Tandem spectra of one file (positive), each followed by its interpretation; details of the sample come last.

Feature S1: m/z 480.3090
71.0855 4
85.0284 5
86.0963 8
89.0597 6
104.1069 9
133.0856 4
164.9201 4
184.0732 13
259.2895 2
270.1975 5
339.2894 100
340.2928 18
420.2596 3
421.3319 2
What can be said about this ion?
Assigned ions: 339.2894 C21H39O3+, 184.0732 C5H15NO4P+. The ion is C23H47NO7P+. Class: Glycerophospholipids. Confidence 1.00. Energy setting: 25.

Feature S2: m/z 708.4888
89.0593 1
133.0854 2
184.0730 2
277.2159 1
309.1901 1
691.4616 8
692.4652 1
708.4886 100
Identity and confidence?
Fragments: 691.4616 C36H67O12+, 277.2159 C18H29O2+, 133.0854 C6H13O3+, 89.0593 C4H9O2+. Ion C36H70NO12+, likely [M+NH4]+ of C36H66O12; structure open. Confidence 0.93. Energy setting: 10.
Ranked candidates for C36H66O12 [M+NH4]+: CCCCCCCCc1ccc(OCCOCCOCCOCCOCCOCCOCCOCCOCCOCCOCCO)cc1, p=0.30; Octoxynol-11, CC(C)(C)CC(C)(C)c1ccc(OCCOCCOCCOCCOCCOCCOCCOCCOCCOCCOCCO)cc1, p=0.30; not listed, p=0.40

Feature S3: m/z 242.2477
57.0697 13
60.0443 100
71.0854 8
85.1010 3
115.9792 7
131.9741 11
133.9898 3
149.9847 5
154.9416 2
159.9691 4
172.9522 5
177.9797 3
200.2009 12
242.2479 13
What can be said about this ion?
Ion C15H32NO+, likely [M+H]+ of C15H31NO; structure open. Confidence 0.96. Energy setting: 30.
Ranked candidates for C15H31NO [M+H]+: N-tridecan-2-ylacetamide, CCCCCCCCCCCC(C)NC(C)=O, p=0.13; N-tridecylacetamide, CCCCCCCCCCCCCNC(C)=O, p=0.13; 6-Acetamidotridecane, CCCCCCCC(CCCCC)NC(C)=O, p=0.05; not listed, p=0.69

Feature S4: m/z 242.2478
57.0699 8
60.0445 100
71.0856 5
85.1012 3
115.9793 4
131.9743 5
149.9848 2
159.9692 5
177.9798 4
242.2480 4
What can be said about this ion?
Ion C15H32NO+, likely [M+H]+ of C15H31NO; structure open. Confidence 0.99. Energy setting: 25.
Ranked candidates for C15H31NO [M+H]+: N-tridecan-2-ylacetamide, CCCCCCCCCCCC(C)NC(C)=O, p=0.13; N-tridecylacetamide, CCCCCCCCCCCCCNC(C)=O, p=0.13; 6-Acetamidotridecane, CCCCCCCC(CCCCC)NC(C)=O, p=0.05; not listed, p=0.69

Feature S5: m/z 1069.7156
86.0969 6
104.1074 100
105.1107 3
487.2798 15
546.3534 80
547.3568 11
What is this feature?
The ion is C52H108N2NaO14P2+. Class: Glycerophospholipids. Confidence 0.98. Energy setting: 20.

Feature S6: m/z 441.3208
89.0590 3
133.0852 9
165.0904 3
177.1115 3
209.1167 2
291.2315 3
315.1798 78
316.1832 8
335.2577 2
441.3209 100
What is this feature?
Ion C25H45O6+, likely [M+H]+ of C25H44O6; structure open. Class: Benzene and substituted derivatives. Confidence 0.95. Energy setting: 10.
Ranked candidates for C25H44O6 [M+H]+: CCCCCCC(C)(C)c1ccc(OCCOCCOCCOCCOCCO)cc1, p=0.34; CCCCCCCCCc1ccc(OCCOCCOCCOCCOCCO)cc1, p=0.18; not listed, p=0.48

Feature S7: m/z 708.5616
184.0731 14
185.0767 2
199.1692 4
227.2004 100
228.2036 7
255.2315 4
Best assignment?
Ion C38H78NO10+, likely [M+NH4]+ of C38H74O10; structure open. Class: Glycerolipids. Confidence 0.94. Energy setting: 30.
Ranked candidates for C38H74O10 [M+NH4]+: CCCCCCCCCCCC(=O)OCCOCCOCCOCCOCCOCCOCCOC(=O)CCCCCCCCCCC, p=0.48; not listed, p=0.52

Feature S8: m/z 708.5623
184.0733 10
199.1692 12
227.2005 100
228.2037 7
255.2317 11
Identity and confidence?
Ion C38H78NO10+, likely [M+NH4]+ of C38H74O10; structure open. Class: Glycerolipids. Confidence 0.95. Energy setting: 25.
Ranked candidates for C38H74O10 [M+NH4]+: CCCCCCCCCCCC(=O)OCCOCCOCCOCCOCCOCCOCCOC(=O)CCCCCCCCCCC, p=0.48; not listed, p=0.52

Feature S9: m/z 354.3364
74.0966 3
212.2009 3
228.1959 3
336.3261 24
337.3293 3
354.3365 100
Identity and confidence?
Peaks explained: 336.3261 C22H42NO+, 228.1959 C13H26NO2+, 212.2009 C13H26NO+, 74.0966 C4H12N+. The ion is C22H44NO2+. Confidence 0.91. Energy setting: 10.

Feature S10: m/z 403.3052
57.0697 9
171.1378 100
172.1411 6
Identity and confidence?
Assigned ions: 171.1378 C10H19O2+, 57.0697 C4H9+. The ion is C22H43O6+. Confidence 0.93. Energy setting: 30.
Ranked candidates for C22H42O6 [M+H]+: Triethylene glycol bis(2-ethylhexanoate), CCCCC(CC)C(=O)OCCOCCOCCOC(=O)C(CC)CCCC, p=0.10; Span 40, CCCCCCCCCCCCCCCC(=O)OCC(O)C1OCC(O)C1O, p=0.04; not listed, p=0.86

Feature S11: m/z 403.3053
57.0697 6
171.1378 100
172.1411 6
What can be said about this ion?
The ion is C22H43O6+. Confidence 0.93. Energy setting: 25.
Ranked candidates for C22H42O6 [M+H]+: Triethylene glycol bis(2-ethylhexanoate), CCCCC(CC)C(=O)OCCOCCOCCOC(=O)C(CC)CCCC, p=0.10; Span 40, CCCCCCCCCCCCCCCC(=O)OCC(O)C1OCC(O)C1O, p=0.04; not listed, p=0.86

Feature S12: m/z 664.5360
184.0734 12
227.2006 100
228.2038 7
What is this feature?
Ion C36H74NO9+, likely [M+NH4]+ of C36H70O9; structure open. Confidence 0.92. Energy setting: 25.
Ranked candidates for C36H70O9 [M+NH4]+: CCCCCCCCCCCC(=O)OCCOCCOCCOCCOCCOCCOC(=O)CCCCCCCCCCC, p=0.30; not listed, p=0.70

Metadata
Study organism: Homo sapiens
Title: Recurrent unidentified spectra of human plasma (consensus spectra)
